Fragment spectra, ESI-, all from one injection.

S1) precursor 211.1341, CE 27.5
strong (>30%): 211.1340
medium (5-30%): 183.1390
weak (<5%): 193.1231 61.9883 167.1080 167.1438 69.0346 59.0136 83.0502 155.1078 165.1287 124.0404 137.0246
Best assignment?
Composition C12H19O3-; not identified further. (p = 1.00).
Assigned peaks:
m/z 211.1340 C12H19O3- (precursor)
m/z 193.1231 C12H17O2- loss of H2O
m/z 183.1390 C11H19O2- loss of CO
m/z 167.1438 C11H19O- loss of CO2
m/z 167.1080 C10H15O2- loss of C2H4O
m/z 165.1287 C11H17O- loss of CH2O2
m/z 155.1078 C9H15O2- loss of C3H4O
m/z 83.0502 C5H7O- loss of C7H12O2
m/z 69.0346 C4H5O- loss of C8H14O2
m/z 59.0136 C2H3O2- loss of C10H16O

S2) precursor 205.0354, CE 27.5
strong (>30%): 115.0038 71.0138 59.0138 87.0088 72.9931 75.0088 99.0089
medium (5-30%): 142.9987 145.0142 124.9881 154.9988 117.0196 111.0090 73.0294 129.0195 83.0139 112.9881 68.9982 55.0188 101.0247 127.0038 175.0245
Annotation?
Composition C7H9O7-; not identified further. (p = 1.00).
Assigned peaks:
m/z 175.0245 C6H7O6- loss of CH2O
m/z 145.0142 C5H5O5- loss of C2H4O2
m/z 142.9987 C5H3O5- loss of C2H6O2
m/z 129.0195 C5H5O4- loss of C2H4O3
m/z 127.0038 C5H3O4- loss of C2H6O3
m/z 117.0196 C4H5O4- loss of C3H4O3
m/z 115.0038 C4H3O4- loss of C3H6O3
m/z 112.9881 C4HO4- loss of C3H8O3
m/z 111.0090 C5H3O3- loss of C2H6O4
m/z 101.0247 C4H5O3- loss of C3H4O4
m/z 99.0089 C4H3O3- loss of C3H6O4
m/z 87.0088 C3H3O3- loss of C4H6O4
m/z 83.0139 C4H3O2- loss of C3H6O5
m/z 75.0088 C2H3O3- loss of C5H6O4
m/z 73.0294 C3H5O2- loss of C4H4O5
m/z 72.9931 C2HO3- loss of C5H8O4
m/z 71.0138 C3H3O2- loss of C4H6O5
m/z 68.9982 C3HO2- loss of C4H8O5
m/z 59.0138 C2H3O2- loss of C5H6O5
m/z 55.0188 C3H3O- loss of C4H6O6

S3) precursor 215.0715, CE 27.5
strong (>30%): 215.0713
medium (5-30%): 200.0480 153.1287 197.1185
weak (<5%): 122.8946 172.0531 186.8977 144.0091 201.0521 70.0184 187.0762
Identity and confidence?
Likely formula C13H12O3 ([M-H]-, ion C13H11O3-). (p = 0.98).
Assigned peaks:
m/z 215.0713 C13H11O3- (precursor)
m/z 200.0480 C12H8O3-•
m/z 172.0531 C11H8O2-•

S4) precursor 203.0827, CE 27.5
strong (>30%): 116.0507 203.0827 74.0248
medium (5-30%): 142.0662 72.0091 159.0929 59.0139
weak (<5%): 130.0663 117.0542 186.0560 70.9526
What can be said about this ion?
Tryptophan, C11H12N2O2, [M-H]-, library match (level 2). SMILES NC(Cc1c[nH]c2ccccc12)C(=O)O A positional isomer or stereoisomer could give the same spectrum.
Assigned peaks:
m/z 203.0827 C11H11N2O2- (precursor)
m/z 186.0560 C11H8NO2- loss of NH3
m/z 159.0929 C10H11N2- loss of CO2
m/z 142.0662 C10H8N- loss of CH3NO2
m/z 130.0663 C9H8N- (piece *Cc1c[nH]c2ccccc12)
m/z 116.0507 C8H6N- (piece *c1c[nH]c2ccccc12)
m/z 74.0248 C2H4NO2- glycinate
m/z 72.0091 C2H2NO2- loss of C9H9N

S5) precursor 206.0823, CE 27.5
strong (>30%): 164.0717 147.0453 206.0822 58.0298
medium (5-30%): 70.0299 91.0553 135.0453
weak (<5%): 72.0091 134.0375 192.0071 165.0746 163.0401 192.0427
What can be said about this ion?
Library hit: N-acetylphenylalanine; C11H13NO3; [M-H]-; c1ccccc1CC(NC(C)=O)C(=O)O.
Assigned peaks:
m/z 206.0822 C11H12NO3- (precursor)
m/z 164.0717 C9H10NO2- loss of C2H2O
m/z 147.0453 C9H7O2- (piece *C(Cc1ccccc1)C(=O)O)
m/z 91.0553 C7H7- (piece *Cc1ccccc1)
m/z 72.0091 C2H2NO2- loss of C9H10O
m/z 70.0299 C3H4NO- loss of C8H8O2
m/z 58.0298 C2H4NO- loss of C9H8O2

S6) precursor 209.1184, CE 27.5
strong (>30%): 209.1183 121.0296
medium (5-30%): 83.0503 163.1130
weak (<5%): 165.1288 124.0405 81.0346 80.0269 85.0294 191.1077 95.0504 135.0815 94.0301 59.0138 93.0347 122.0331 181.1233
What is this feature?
Composition C12H17O3-; not identified further. (p = 1.00).
Assigned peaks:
m/z 209.1183 C12H17O3- (precursor)
m/z 191.1077 C12H15O2- loss of H2O
m/z 165.1288 C11H17O- loss of CO2
m/z 163.1130 C11H15O- loss of CH2O2
m/z 121.0296 C7H5O2- loss of C5H12O
m/z 85.0294 C4H5O2- loss of C8H12O
m/z 83.0503 C5H7O- loss of C7H10O2
m/z 81.0346 C5H5O- loss of C7H12O2

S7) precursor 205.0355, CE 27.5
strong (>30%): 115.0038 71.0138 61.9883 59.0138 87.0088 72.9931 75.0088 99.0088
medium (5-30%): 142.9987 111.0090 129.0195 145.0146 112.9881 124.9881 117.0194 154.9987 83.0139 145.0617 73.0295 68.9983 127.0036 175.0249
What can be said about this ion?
Composition C7H9O7-; not identified further. (p = 1.00).
Assigned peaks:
m/z 175.0249 C6H7O6- loss of CH2O
m/z 145.0146 C5H5O5- loss of C2H4O2
m/z 142.9987 C5H3O5- loss of C2H6O2
m/z 129.0195 C5H5O4- loss of C2H4O3
m/z 127.0036 C5H3O4- loss of C2H6O3
m/z 117.0194 C4H5O4- loss of C3H4O3
m/z 115.0038 C4H3O4- loss of C3H6O3
m/z 112.9881 C4HO4- loss of C3H8O3
m/z 111.0090 C5H3O3- loss of C2H6O4
m/z 99.0088 C4H3O3- loss of C3H6O4
m/z 87.0088 C3H3O3- loss of C4H6O4
m/z 83.0139 C4H3O2- loss of C3H6O5
m/z 75.0088 C2H3O3- loss of C5H6O4
m/z 73.0295 C3H5O2- loss of C4H4O5
m/z 72.9931 C2HO3- loss of C5H8O4
m/z 71.0138 C3H3O2- loss of C4H6O5
m/z 68.9983 C3HO2- loss of C4H8O5
m/z 59.0138 C2H3O2- loss of C5H6O5

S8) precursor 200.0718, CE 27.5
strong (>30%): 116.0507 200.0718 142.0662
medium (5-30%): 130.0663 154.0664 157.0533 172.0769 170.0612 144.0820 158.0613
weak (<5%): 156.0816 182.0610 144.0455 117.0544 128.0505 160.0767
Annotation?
Composition C12H10NO2-; not identified further. Class: Indoles and derivatives. (p = 1.00).
Assigned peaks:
m/z 200.0718 C12H10NO2- (precursor)
m/z 182.0610 C12H8NO- loss of H2O
m/z 172.0769 C11H10NO- loss of CO
m/z 170.0612 C11H8NO- loss of CH2O
m/z 158.0613 C10H8NO- loss of C2H2O
m/z 157.0533 C10H7NO-•
m/z 156.0816 C11H10N- loss of CO2
m/z 154.0664 C11H8N- loss of CH2O2
m/z 144.0820 C10H10N- loss of C2O2
m/z 142.0662 C10H8N- loss of C2H2O2
m/z 130.0663 C9H8N- loss of C3H2O2
m/z 116.0507 C8H6N- loss of C4H4O2

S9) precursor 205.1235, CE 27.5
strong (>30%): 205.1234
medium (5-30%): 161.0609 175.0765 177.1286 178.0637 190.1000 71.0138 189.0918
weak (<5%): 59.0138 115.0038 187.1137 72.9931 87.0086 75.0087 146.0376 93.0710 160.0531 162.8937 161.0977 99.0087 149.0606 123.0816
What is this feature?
Composition C13H17O2-; not identified further. (p = 1.00).
Assigned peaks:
m/z 205.1234 C13H17O2- (precursor)
m/z 190.1000 C12H14O2-•
m/z 189.0918 C12H13O2- loss of CH4
m/z 187.1137 C13H15O- loss of H2O
m/z 177.1286 C12H17O- loss of CO
m/z 175.0765 C11H11O2- loss of C2H6
m/z 161.0977 C11H13O- loss of C2H4O
m/z 161.0609 C10H9O2- loss of C3H8
m/z 149.0606 C9H9O2- loss of C4H8
m/z 123.0816 C8H11O- loss of C5H6O
m/z 93.0710 C7H9- loss of C6H8O2
m/z 71.0138 C3H3O2- loss of C10H14
m/z 59.0138 C2H3O2- loss of C11H14

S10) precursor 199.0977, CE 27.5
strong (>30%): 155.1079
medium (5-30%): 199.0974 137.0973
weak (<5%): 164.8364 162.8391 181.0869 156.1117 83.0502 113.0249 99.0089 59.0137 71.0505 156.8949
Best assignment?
Composition C10H15O4-; not identified further. (p = 1.00).
Assigned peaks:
m/z 199.0974 C10H15O4- (precursor)
m/z 181.0869 C10H13O3- loss of H2O
m/z 155.1079 C9H15O2- loss of CO2
m/z 137.0973 C9H13O- loss of CH2O3

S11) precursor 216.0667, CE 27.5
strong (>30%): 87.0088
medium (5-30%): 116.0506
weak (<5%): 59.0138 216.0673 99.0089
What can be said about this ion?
Likely formula C12H11NO3 ([M-H]-, ion C12H10NO3-). Class: Indoles and derivatives. (p = 1.00).
Candidates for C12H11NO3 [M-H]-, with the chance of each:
4-(1H-indol-3-yl)-2-oxobutanoic acid, O=C(O)C(=O)CCc1c[nH]c2ccccc12 (in silico) 16%
3-hydroxy-2-(1H-indol-3-ylmethyl)prop-2-enoic acid, O=C(O)C(=CO)Cc1c[nH]c2ccccc12 6%
O=C(CO)C(=O)Cc1c[nH]c2ccccc12 (in silico) 3%
not listed 75%
Assigned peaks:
m/z 216.0673 C12H10NO3- (precursor)
m/z 116.0506 C8H6N- loss of C4H4O3
m/z 87.0088 C3H3O3- loss of C9H7N

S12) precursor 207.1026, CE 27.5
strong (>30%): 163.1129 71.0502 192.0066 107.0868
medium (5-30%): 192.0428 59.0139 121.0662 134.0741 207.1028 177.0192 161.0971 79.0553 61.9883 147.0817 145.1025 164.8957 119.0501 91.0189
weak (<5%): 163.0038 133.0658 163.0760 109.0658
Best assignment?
Composition C12H15O3-; not identified further. (p = 1.00).
Assigned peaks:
m/z 207.1028 C12H15O3- (precursor)
m/z 163.1129 C11H15O- loss of CO2
m/z 163.0760 C10H11O2- loss of C2H4O
m/z 161.0971 C11H13O- loss of CH2O2
m/z 147.0817 C10H11O- loss of C2H4O2
m/z 145.1025 C11H13- loss of CH2O3
m/z 134.0741 C9H10O-•
m/z 133.0658 C9H9O- loss of C3H6O2
m/z 121.0662 C8H9O- loss of C4H6O2
m/z 119.0501 C8H7O- loss of C4H8O2
m/z 109.0658 C7H9O- loss of C5H6O2
m/z 107.0868 C8H11- loss of C4H4O3
m/z 79.0553 C6H7- loss of C6H8O3
m/z 71.0502 C4H7O- loss of C8H8O2
m/z 59.0139 C2H3O2- loss of C10H12O

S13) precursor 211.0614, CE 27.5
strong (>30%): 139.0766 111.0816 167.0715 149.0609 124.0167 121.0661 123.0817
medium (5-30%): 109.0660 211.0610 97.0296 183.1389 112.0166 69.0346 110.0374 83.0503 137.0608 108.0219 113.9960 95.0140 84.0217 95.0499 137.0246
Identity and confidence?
Likely formula C10H12O5 ([M-H]-, ion C10H11O5-). (p = 0.99).
Assigned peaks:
m/z 211.0610 C10H11O5- (precursor)
m/z 167.0715 C9H11O3- loss of CO2
m/z 149.0609 C9H9O2- loss of CH2O3
m/z 139.0766 C8H11O2- loss of C2O3
m/z 137.0608 C8H9O2- loss of C2H2O3
m/z 137.0246 C7H5O3- loss of C3H6O2
m/z 124.0167 C6H4O3-•
m/z 123.0817 C8H11O- loss of C2O4
m/z 121.0661 C8H9O- loss of C2H2O4
m/z 112.0166 C5H4O3-•
m/z 111.0816 C7H11O- loss of C3O4
m/z 110.0374 C6H6O2-•
m/z 109.0660 C7H9O- loss of C3H2O4
m/z 97.0296 C5H5O2- loss of C5H6O3
m/z 95.0499 C6H7O- loss of C4H4O4
m/z 95.0140 C5H3O2- loss of C5H8O3
m/z 83.0503 C5H7O- loss of C5H4O4
m/z 69.0346 C4H5O- loss of C6H6O4

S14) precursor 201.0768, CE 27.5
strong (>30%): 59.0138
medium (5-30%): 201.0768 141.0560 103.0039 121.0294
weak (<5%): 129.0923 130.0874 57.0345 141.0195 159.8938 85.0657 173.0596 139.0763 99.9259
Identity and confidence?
Composition C9H13O5-; not identified further. (p = 1.00).
Assigned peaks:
m/z 201.0768 C9H13O5- (precursor)
m/z 141.0560 C7H9O3- loss of C2H4O2
m/z 129.0923 C7H13O2- loss of C2O3
m/z 121.0294 C7H5O2- loss of C2H8O3
m/z 103.0039 C3H3O4- loss of C6H10O
m/z 59.0138 C2H3O2- loss of C7H10O3

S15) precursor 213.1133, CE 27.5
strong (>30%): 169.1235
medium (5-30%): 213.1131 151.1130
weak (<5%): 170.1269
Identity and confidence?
Likely formula C11H18O4 ([M-H]-, ion C11H17O4-). (p = 1.00).
Assigned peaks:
m/z 213.1131 C11H17O4- (precursor)
m/z 169.1235 C10H17O2- loss of CO2
m/z 151.1130 C10H15O- loss of CH2O3

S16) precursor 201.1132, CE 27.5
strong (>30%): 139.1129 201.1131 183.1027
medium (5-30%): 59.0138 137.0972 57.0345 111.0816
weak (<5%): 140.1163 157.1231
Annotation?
Sebacic acid, C10H18O4, [M-H]-, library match (level 2). SMILES C(CCCCCC(=O)O)CCC(=O)O In shorthand, FA 10:1;O2. Stereochemistry is not determined.
Assigned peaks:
m/z 201.1131 C10H17O4- (precursor)
m/z 183.1027 C10H15O3- loss of H2O
m/z 157.1231 C9H17O2- loss of CO2
m/z 139.1129 C9H15O- loss of CH2O3
m/z 137.0972 C9H13O- loss of CH2O2 + H2O
m/z 111.0816 C7H11O- loss of C3H6O3
m/z 57.0345 C3H5O- loss of C7H12O3

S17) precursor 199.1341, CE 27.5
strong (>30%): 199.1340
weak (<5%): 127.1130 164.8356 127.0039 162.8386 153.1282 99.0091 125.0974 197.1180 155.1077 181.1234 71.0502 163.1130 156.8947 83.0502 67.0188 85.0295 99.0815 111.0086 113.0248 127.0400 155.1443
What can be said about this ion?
Composition C11H19O3-; not identified further. (p = 1.00).
Assigned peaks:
m/z 199.1340 C11H19O3- (precursor)
m/z 181.1234 C11H17O2- loss of H2O
m/z 163.1130 C11H15O- loss of 2 H2O
m/z 155.1443 C10H19O- loss of CO2
m/z 155.1077 C9H15O2- loss of C2H4O
m/z 153.1282 C10H17O- loss of CH2O2
m/z 127.1130 C8H15O- loss of C3H4O2
m/z 127.0400 C6H7O3- loss of C5H12
m/z 125.0974 C8H13O- loss of C3H6O2
m/z 113.0248 C5H5O3- loss of C6H14
m/z 99.0815 C6H11O- loss of C5H8O2
m/z 99.0091 C4H3O3- loss of C7H16
m/z 85.0295 C4H5O2- loss of C7H14O
m/z 83.0502 C5H7O- loss of C6H12O2
m/z 71.0502 C4H7O- loss of C7H12O2
m/z 67.0188 C4H3O- loss of C7H16O2

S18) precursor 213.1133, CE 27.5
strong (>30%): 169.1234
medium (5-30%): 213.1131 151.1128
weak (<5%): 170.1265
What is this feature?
Likely formula C11H18O4 ([M-H]-, ion C11H17O4-). (p = 1.00).
Assigned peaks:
m/z 213.1131 C11H17O4- (precursor)
m/z 169.1234 C10H17O2- loss of CO2
m/z 151.1128 C10H15O- loss of CH2O3

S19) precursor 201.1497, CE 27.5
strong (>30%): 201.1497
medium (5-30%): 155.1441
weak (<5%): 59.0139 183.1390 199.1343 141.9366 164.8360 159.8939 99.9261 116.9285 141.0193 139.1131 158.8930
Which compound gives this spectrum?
Composition C11H21O3-; not identified further. (p = 1.00).
Assigned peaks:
m/z 201.1497 C11H21O3- (precursor)
m/z 183.1390 C11H19O2- loss of H2O
m/z 155.1441 C10H19O- loss of CH2O2
m/z 139.1131 C9H15O- loss of C2H6O2
m/z 59.0139 C2H3O2- loss of C9H18O

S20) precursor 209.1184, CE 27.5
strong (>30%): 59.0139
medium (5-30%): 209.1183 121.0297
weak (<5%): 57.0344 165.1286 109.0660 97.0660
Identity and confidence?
Level 2: Jasmonic acid | C12H18O3 | [M-H]- | CCC=CCC1C(=O)CCC1CC(=O)O.
Assigned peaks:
m/z 209.1183 C12H17O3- (precursor)
m/z 165.1286 C11H17O- loss of CO2
m/z 109.0660 C7H9O- loss of C5H8O2
m/z 97.0660 C6H9O- loss of C6H8O2
m/z 59.0139 C2H3O2- acetate or sugar cross-ring ion
m/z 57.0344 C3H5O- loss of C9H12O2

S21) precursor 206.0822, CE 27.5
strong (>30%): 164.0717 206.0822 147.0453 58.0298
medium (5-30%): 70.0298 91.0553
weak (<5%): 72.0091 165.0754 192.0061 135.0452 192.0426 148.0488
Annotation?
Neutral formula C11H13NO3 ([M-H]-); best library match N-acetylphenylalanine, SMILES CC(=O)NC(Cc1ccccc1)C(=O)O.
Assigned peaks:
m/z 206.0822 C11H12NO3- (precursor)
m/z 164.0717 C9H10NO2- loss of C2H2O
m/z 147.0453 C9H7O2- (piece *C(Cc1ccccc1)C(=O)O)
m/z 91.0553 C7H7- (piece *Cc1ccccc1)
m/z 72.0091 C2H2NO2- loss of C9H10O
m/z 70.0298 C3H4NO- loss of C8H8O2
m/z 58.0298 C2H4NO- loss of C9H8O2

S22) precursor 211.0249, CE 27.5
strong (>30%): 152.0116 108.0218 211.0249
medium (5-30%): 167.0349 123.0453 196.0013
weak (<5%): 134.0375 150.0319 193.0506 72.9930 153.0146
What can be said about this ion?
Likely formula C9H8O6 ([M-H]-, ion C9H7O6-). Class: Benzene and substituted derivatives. (p = 0.97).
Candidates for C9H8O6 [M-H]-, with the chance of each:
5-Carboxyvanillic acid, COc1cc(C(=O)O)cc(C(=O)O)c1O 25%
not listed 75%
Assigned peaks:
m/z 211.0249 C9H7O6- (precursor)
m/z 167.0349 C8H7O4- loss of CO2
m/z 152.0116 C7H4O4-•
m/z 123.0453 C7H7O2- loss of C2O4
m/z 108.0218 C6H4O2-•

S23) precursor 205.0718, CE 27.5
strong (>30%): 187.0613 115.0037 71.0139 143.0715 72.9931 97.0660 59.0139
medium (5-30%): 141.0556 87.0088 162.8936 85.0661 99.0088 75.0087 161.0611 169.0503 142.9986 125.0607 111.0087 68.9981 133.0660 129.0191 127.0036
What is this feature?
Composition C8H13O6-; not identified further. (p = 0.99).
Assigned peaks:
m/z 187.0613 C8H11O5- loss of H2O
m/z 169.0503 C8H9O4- loss of 2 H2O
m/z 143.0715 C7H11O3- loss of CH2O3
m/z 142.9986 C5H3O5- loss of C3H10O
m/z 141.0556 C7H9O3- loss of CH2O2 + H2O
m/z 129.0191 C5H5O4- loss of C3H8O2
m/z 127.0036 C5H3O4- loss of C3H10O2
m/z 125.0607 C7H9O2- loss of CH4O4
m/z 115.0037 C4H3O4- loss of C4H10O2
m/z 111.0087 C5H3O3- loss of C3H10O3
m/z 99.0088 C4H3O3- loss of C4H10O3
m/z 97.0660 C6H9O- loss of C2H4O5
m/z 87.0088 C3H3O3- loss of C5H10O3
m/z 85.0661 C5H9O- loss of C3H4O5
m/z 75.0087 C2H3O3- loss of C6H10O3
m/z 72.9931 C2HO3- loss of C6H12O3
m/z 71.0139 C3H3O2- loss of C5H10O4
m/z 68.9981 C3HO2- loss of C5H12O4
m/z 59.0139 C2H3O2- loss of C6H10O4

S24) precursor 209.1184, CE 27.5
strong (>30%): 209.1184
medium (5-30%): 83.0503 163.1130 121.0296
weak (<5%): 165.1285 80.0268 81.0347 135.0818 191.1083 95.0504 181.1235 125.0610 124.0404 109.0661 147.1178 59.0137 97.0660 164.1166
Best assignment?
Composition C12H17O3-; not identified further. (p = 1.00).
Assigned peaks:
m/z 209.1184 C12H17O3- (precursor)
m/z 191.1083 C12H15O2- loss of H2O
m/z 181.1235 C11H17O2- loss of CO
m/z 165.1285 C11H17O- loss of CO2
m/z 163.1130 C11H15O- loss of CH2O2
m/z 147.1178 C11H15- loss of CH2O3
m/z 135.0818 C9H11O- loss of C3H6O2
m/z 125.0610 C7H9O2- loss of C5H8O
m/z 121.0296 C7H5O2- loss of C5H12O
m/z 109.0661 C7H9O- loss of C5H8O2
m/z 97.0660 C6H9O- loss of C6H8O2
m/z 95.0504 C6H7O- loss of C6H10O2
m/z 83.0503 C5H7O- loss of C7H10O2
m/z 81.0347 C5H5O- loss of C7H12O2
m/z 80.0268 C5H4O-•
m/z 59.0137 C2H3O2- loss of C10H14O

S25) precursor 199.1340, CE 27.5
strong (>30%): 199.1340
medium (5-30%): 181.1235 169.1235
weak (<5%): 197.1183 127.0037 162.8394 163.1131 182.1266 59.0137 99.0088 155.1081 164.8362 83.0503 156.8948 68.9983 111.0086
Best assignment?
Composition C11H19O3-; not identified further. (p = 1.00).
Assigned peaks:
m/z 199.1340 C11H19O3- (precursor)
m/z 181.1235 C11H17O2- loss of H2O
m/z 169.1235 C10H17O2- loss of CH2O
m/z 163.1131 C11H15O- loss of 2 H2O
m/z 155.1081 C9H15O2- loss of C2H4O
m/z 99.0088 C4H3O3- loss of C7H16
m/z 59.0137 C2H3O2- loss of C9H16O

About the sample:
Species named by the depositors: Raphanus sativus
Acquired on: Q Exactive
Study: Reference metabolome of Raphanus sativus, several tissues, redundant spectra removed
